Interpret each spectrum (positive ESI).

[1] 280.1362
Low (<8%):
260.0750, 196.0931, 166.0487 [C8H8NO3+ (loss of C3H14O4)], 162.0687, 161.0667, 154.0848 [C8H12NO2+ (loss of C3H10O5)], 143.0593, 98.0969 [C6H12N+ (loss of C5H10O7)], 96.0802 [C6H10N+ (loss of C5H12O7)]
Mid (8-33%):
234.1394, 217.1236, 130.0850 [C6H12NO2+ (loss of C5H10O5)], 127.0357, 102.0903 [C5H12NO+ (loss of C6H10O6)]
High (>33%):
262.1278 [C11H20NO6+ (loss of H2O)], 244.1181 [C11H18NO5+ (loss of 2 H2O)], 216.1220 [C10H18NO4+ (loss of CH2O2 + H2O)], 198.1120 [C10H16NO3+ (loss of CH6O4)]
Call: Likely formula C11H21NO7 ([M+H]+, ion C11H22NO7+). Likely class: Carboxylic acids and derivatives. Confidence 0.94. Retention 2.2 min.
Ranked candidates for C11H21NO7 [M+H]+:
22% CC(C)C(NCC(=O)C(O)C(O)C(O)CO)C(=O)O
20% N-(1-Deoxy-1-fructosyl)valine, CC(C)C(NCC1(O)OC(CO)C(O)C1O)C(=O)O
19% N-(1-deoxy-fructopyranos-1-yl)-valine betaine, CC(C)C(NCC1(O)OCC(O)C(O)C1O)C(=O)O
8% CC(C)C(NC(C=O)C(O)C(O)C(O)CO)C(=O)O
31% not listed

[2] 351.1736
Low (<8%):
196.1374, 194.1173 [C11H16NO2+ (loss of C3H11NO6)], 98.0252 [C4H4NO2+], 97.0256
Mid (8-33%):
315.1501, 297.1460 [C14H21N2O5+ (loss of 3 H2O)], 268.1361, 212.1248, 202.0737, 168.1026 [C9H14NO2+ (loss of C5H13NO6)], 165.1111, 156.0688, 154.0459, 138.0567 [C7H8NO2+], 96.0418
High (>33%):
267.1342 [C13H19N2O4+ (loss of CH8O4)], 230.1365 [C11H20NO4+ (loss of C3H7NO4)], 164.1054 [C10H14NO+ (loss of C4H13NO7)]
Call: Likely formula C14H26N2O8 ([M+H]+, ion C14H27N2O8+). Likely class: Carboxylic acids and derivatives. Confidence 0.95. Retention 6.7 min.
Ranked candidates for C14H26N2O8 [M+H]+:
10% CC(C)CC(NCC(=O)C(O)C(O)C(O)CO)C(=O)NCC(=O)O (in silico)
4% CCC(C)C(NCC(=O)C(O)C(O)C(O)CO)C(=O)NCC(=O)O (in silico)
86% not listed

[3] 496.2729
Low (<8%):
321.1063 [C15H17N2O6+ (loss of C8H21N3O)], 254.1033, 184.1464, 170.0624, 168.0865, 136.0784, 120.0793 [C8H10N+]
Mid (8-33%):
379.1949 [C18H27N4O5+ (loss of C5H11NO2)], 352.2059, 267.1177, 253.1131 [C7H17N4O6+], 238.1175 [C11H16N3O3+], 229.1524 [C11H21N2O3+], 211.1406 [C6H19N4O4+], 169.0590
High (>33%):
351.2012 [C17H27N4O4+ (loss of C6H11NO3)], 266.1149, 183.1482 [C10H19N2O+]
Call: Likely formula C23H37N5O7 ([M+H]+, ion C23H38N5O7+). Likely class: Polypeptides. Confidence 0.93. Retention 9.3 min.
Ranked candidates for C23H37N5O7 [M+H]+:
15% CCC(C)C(NC(=O)C1CCCN1C(=O)CNC(=O)C1CCC(=O)N1)C(=O)NC(C(=O)O)C(C)C (in silico)
4% CC(C)CC(NC(=O)C1CCCN1C(=O)CNC(=O)C1CCC(=O)N1)C(=O)NC(C(=O)O)C(C)C (in silico)
81% not listed

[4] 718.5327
Low (<8%):
576.5110, 437.1974, 418.1378, 414.1348, 413.3216, 382.1621, 362.1326, 316.1472, 313.2734 [C19H37O3+], 308.2942, 135.1153 [C10H15+], 109.1017
Mid (8-33%):
579.5245, 575.5064 [C37H67O4+ (loss of C2H10NO4P)], 265.2500 [C18H33O+], 239.2408
High (>33%):
578.5189, 577.5162 [C37H69O4+ (loss of C2H8NO4P)]
Call: Ion formula C39H77NO8P+; adduct and structure open. Likely class: Glycerophospholipids. Confidence 1.00. Retention 10.8 min.

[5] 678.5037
Low (<8%):
661.2307, 333.0415, 281.0866, 211.1441 [C9H24O3P+], 159.0684, 118.0916
Mid (8-33%):
591.2827, 539.4930, 538.4872, 414.1401, 397.1849, 369.2261, 339.1599, 299.2568 [C18H35O3+], 215.0278, 173.0785, 99.0801 [C6H11O+]
High (>33%):
537.4854 [C34H65O4+ (loss of C2H8NO4P)]
Call: Lipid: PE 31:0 (C36H72NO8P, [M+H]+). Retention 10.8 min.

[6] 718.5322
Low (<8%):
579.5266, 576.5160, 421.2386, 308.2958 [C20H38NO+], 280.2674, 265.2511, 239.2373 [C16H31O+], 137.1314 [C10H17+], 95.0860
Mid (8-33%):
575.5031 [C37H67O4+ (loss of C2H10NO4P)]
High (>33%):
578.5228, 577.5203 [C37H69O4+ (loss of C2H8NO4P)]
Call: Likely formula C39H76NO8P ([M+H]+, ion C39H77NO8P+). Confidence 0.96. Retention 11.3 min.

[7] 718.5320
Low (<8%):
579.5285, 576.5029, 313.2723 [C19H37O3+], 308.2945 [C20H38NO+], 239.2367 [C16H31O+], 95.0862
Mid (8-33%):
575.5028 [C37H67O4+ (loss of C2H10NO4P)], 265.2526 [C18H33O+]
High (>33%):
578.5236, 577.5195 [C37H69O4+ (loss of C2H8NO4P)]
Call: Likely formula C39H76NO8P ([M+H]+, ion C39H77NO8P+). Confidence 0.96. Retention 11.3 min.

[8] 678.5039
Low (<8%):
591.2732, 539.4896, 536.4809 [C30H67NO4P+ (loss of C6H6O4)], 374.1307, 365.1430, 313.2738 [C19H37O3+], 299.2513, 287.1447, 268.2573, 225.2220 [C15H29O+], 155.0854, 151.1442, 123.1189, 109.1025 [C8H13+], 95.0857 [C7H11+]
Mid (8-33%):
239.2372 [C16H31O+]
High (>33%):
538.4951, 537.4904 [C34H65O4+ (loss of C2H8NO4P)]
Call: Fragments are those of a phosphatidylethanolamine. Mass fits PE 31:0, C36H72NO8P, as [M+H]+. Retention 11.3 min.

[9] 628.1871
Low (<8%):
374.0829
Mid (8-33%):
429.0841 [C14H21O15+ (loss of C13H13NO)], 373.0796, 372.0978, 371.1011, 359.0287, 356.0731, 303.0205 [C7H11O13+], 300.0605, 281.0555, 266.9977 [C7H7O11+], 226.0482, 225.0433, 224.0647
High (>33%):
355.0663 [C15H15O10+], 299.0606 [C9H15O11+], 285.0074 [C7H9O12+], 223.0629
Call: Ion formula C27H34NO16+; adduct and structure open. Confidence 1.00. Retention 12.3 min.

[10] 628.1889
Mid (8-33%):
373.0847, 371.1007, 360.0302, 357.0634, 300.0659, 287.0072, 286.0070 [C6H8NO12+], 281.0482 [C9H13O10+], 224.0613, 167.0558 [C5H11O6+], 149.0454 [C5H9O5+]
High (>33%):
359.0281, 356.0704, 355.0691, 299.0598 [C9H15O11+], 285.0095 [C7H9O12+], 225.0426, 223.0620 [C11H11O5+]
Call: Formula only (level 4): ion C27H34NO16+; adduct uncertain. Retention 12.4 min.

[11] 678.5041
Low (<8%):
537.4146, 524.2109, 487.3230, 371.1159, 319.0100, 282.2849, 243.9909, 240.2381, 209.1021, 128.0873, 111.1077, 109.1092, 108.0841, 99.1201
Mid (8-33%):
539.4838, 538.4904, 373.0392
High (>33%):
537.4908 [C34H65O4+ (loss of C2H8NO4P)]
Call: [M+H]+ of PE 31:0, C36H72NO8P (rule-based lipid annotation). Retention 14.4 min.

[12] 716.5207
Low (<8%):
606.2959, 431.0027, 281.1515, 255.0894, 215.0204, 174.0107, 127.0873, 109.0989
Mid (8-33%):
622.0186, 578.5223, 577.5165, 308.2908, 265.2482, 237.2218 [C16H29O+], 152.0561 [C4H10NO5+], 95.0905
High (>33%):
576.5031, 575.5045 [C37H67O4+ (loss of C2H8NO4P)]
Call: phosphatidylethanolamine; PE 34:2; C39H74NO8P; [M+H]+. Retention 18.5 min.

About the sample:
Study organism: Colostethus panamansis
Instrument: maXis
Sample: setting: ventral skin; extract: ethyl acetate; medium: R2A broth
Project: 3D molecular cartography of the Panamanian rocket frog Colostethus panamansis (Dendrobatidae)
